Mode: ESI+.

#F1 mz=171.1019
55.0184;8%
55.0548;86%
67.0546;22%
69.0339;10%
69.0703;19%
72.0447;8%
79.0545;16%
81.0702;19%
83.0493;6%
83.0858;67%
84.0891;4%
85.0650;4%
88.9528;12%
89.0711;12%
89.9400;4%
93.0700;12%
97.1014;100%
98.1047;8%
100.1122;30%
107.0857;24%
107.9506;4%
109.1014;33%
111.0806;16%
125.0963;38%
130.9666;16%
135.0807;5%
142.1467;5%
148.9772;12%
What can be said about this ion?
Composition C9H15O3+; not identified further. Likely class: Lactones. (p = 1.00). Observed at 2.9 min.
Annotated peaks: 55.0184 = C3H3O+ | 55.0548 = C4H7+ | 67.0546 = C5H7+ | 69.0339 = C4H5O+ | 69.0703 = C5H9+ | 79.0545 = C6H7+ loss of C3H8O3 | 81.0702 = C6H9+ loss of C3H6O3 | 83.0493 = C5H7O+ loss of C4H8O2 | 83.0858 = C6H11+ loss of C3H4O3 | 85.0650 = C5H9O+ loss of C4H6O2 | 93.0700 = C7H9+ loss of C2H6O3 | 97.1014 = C7H13+ loss of C2H2O3 | 107.0857 = C8H11+ loss of CH2O2 + H2O | 109.1014 = C8H13+ loss of CH2O3 | 111.0806 = C7H11O+ loss of C2H4O2 | 125.0963 = C8H13O+ loss of CH2O2 | 135.0807 = C9H11O+ loss of 2 H2O

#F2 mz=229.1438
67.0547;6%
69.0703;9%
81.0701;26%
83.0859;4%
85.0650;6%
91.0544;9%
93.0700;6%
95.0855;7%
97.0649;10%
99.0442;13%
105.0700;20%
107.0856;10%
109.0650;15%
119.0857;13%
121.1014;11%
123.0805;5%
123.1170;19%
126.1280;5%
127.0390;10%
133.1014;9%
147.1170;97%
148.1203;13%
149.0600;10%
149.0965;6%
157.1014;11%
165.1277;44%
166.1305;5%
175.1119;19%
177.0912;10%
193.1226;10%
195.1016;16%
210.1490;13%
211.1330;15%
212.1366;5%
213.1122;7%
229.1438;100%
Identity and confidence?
C12H20O4, [M+H]+: FA 12:2;O2 or an isomer (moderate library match). Compound class: fatty acid. Observed at 3.0 min.
Annotated peaks: 67.0547 = C5H7+ | 69.0703 = C5H9+ | 81.0701 = C6H9+ | 83.0859 = C6H11+ | 85.0650 = C5H9O+ | 91.0544 = C7H7+ | 93.0700 = C7H9+ | 95.0855 = C7H11+ | 97.0649 = C6H9O+ | 105.0700 = C8H9+ | 107.0856 = C8H11+ | 109.0650 = C7H9O+ | 119.0857 = C9H11+ | 121.1014 = C9H13+ | 123.0805 = C8H11O+ | 123.1170 = C9H15+ | 133.1014 = C10H13+ loss of C2H8O4 | 147.1170 = C11H15+ loss of CH6O4 | 157.1014 = C12H13+ loss of H8O4 | 165.1277 = C11H17O+ loss of CH2O2 + H2O | 175.1119 = C12H15O+ loss of 3 H2O | 193.1226 = C12H17O2+ loss of 2 H2O | 229.1438 = C12H21O4+ (precursor)

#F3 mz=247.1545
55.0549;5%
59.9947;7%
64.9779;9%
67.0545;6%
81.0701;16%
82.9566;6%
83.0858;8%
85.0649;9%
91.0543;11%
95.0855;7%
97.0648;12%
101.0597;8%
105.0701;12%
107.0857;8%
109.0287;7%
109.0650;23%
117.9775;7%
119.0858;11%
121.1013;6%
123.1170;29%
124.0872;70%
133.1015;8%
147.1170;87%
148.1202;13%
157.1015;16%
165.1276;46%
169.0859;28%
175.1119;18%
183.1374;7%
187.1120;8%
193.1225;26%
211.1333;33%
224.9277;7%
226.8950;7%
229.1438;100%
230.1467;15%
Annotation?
Likely formula C12H22O5 ([M+H]+, ion C12H23O5+). (p = 0.96). Observed at 3.0 min.
Annotated peaks: 55.0549 = C4H7+ | 67.0545 = C5H7+ | 81.0701 = C6H9+ | 83.0858 = C6H11+ | 85.0649 = C5H9O+ | 91.0543 = C7H7+ | 95.0855 = C7H11+ | 97.0648 = C6H9O+ | 101.0597 = C5H9O2+ | 105.0701 = C8H9+ | 107.0857 = C8H11+ | 109.0287 = C6H5O2+ | 109.0650 = C7H9O+ | 119.0858 = C9H11+ | 121.1013 = C9H13+ | 123.1170 = C9H15+ | 133.1015 = C10H13+ | 147.1170 = C11H15+ | 157.1015 = C12H13+ loss of H10O5 | 165.1276 = C11H17O+ loss of CH6O4 | 169.0859 = C9H13O3+ loss of C3H10O2 | 175.1119 = C12H15O+ loss of H8O4 | 183.1374 = C11H19O2+ loss of CH2O2 + H2O | 193.1225 = C12H17O2+ loss of 3 H2O | 211.1333 = C12H19O3+ loss of 2 H2O | 229.1438 = C12H21O4+ loss of H2O
Candidates for C12H22O5 [M+H]+, with the chance of each: 3-hydroxydodecanedioic acid, O=C(O)CCCCCCCCC(O)CC(=O)O (0.30) | 6-hydroxydodecanedioic acid, O=C(O)CCCCCC(O)CCCCC(=O)O (0.08) | 5-hydroxydodecanedioic acid, O=C(O)CCCCCCC(O)CCCC(=O)O (0.05) | something else (0.57)

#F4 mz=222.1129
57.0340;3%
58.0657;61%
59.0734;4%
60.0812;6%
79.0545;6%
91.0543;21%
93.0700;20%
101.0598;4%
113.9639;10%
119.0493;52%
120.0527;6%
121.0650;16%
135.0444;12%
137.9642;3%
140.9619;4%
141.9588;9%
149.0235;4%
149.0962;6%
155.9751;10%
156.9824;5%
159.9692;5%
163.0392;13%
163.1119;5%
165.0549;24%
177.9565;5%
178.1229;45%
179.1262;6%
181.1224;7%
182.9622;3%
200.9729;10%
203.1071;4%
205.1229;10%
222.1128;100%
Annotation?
Composition C12H16NO3+; not identified further. (p = 1.00). Observed at 3.0 min.
Annotated peaks: 57.0340 = C3H5O+ | 58.0657 = C3H8N+ | 60.0812 = C3H10N+ | 79.0545 = C6H7+ | 91.0543 = C7H7+ | 93.0700 = C7H9+ | 101.0598 = C5H9O2+ | 119.0493 = C8H7O+ | 121.0650 = C8H9O+ | 135.0444 = C8H7O2+ loss of C4H9NO | 149.0235 = C8H5O3+ loss of C4H11N | 149.0962 = C10H13O+ loss of C2H3NO2 | 163.0392 = C9H7O3+ loss of C3H9N | 163.1119 = C11H15O+ loss of CHNO2 | 165.0549 = C9H9O3+ loss of C3H7N | 178.1229 = C11H16NO+ loss of CO2 | 222.1128 = C12H16NO3+ (precursor)

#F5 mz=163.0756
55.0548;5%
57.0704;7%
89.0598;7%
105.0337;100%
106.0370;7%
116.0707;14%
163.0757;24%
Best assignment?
Composition C10H11O2+; not identified further. Possibly formed in the source. (p = 1.00). Observed at 3.0 min.
Annotated peaks: 55.0548 = C4H7+ | 105.0337 = C7H5O+ loss of C3H6O | 163.0757 = C10H11O2+ (precursor)

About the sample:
Organism or sample type: Mus musculus
Instrument: Q Exactive
Preparation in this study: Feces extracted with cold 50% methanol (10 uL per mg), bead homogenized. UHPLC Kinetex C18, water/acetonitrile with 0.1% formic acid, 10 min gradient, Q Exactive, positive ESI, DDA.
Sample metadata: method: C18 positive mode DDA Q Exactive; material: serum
Dataset: Maternal Infant Mouse Antibiotics
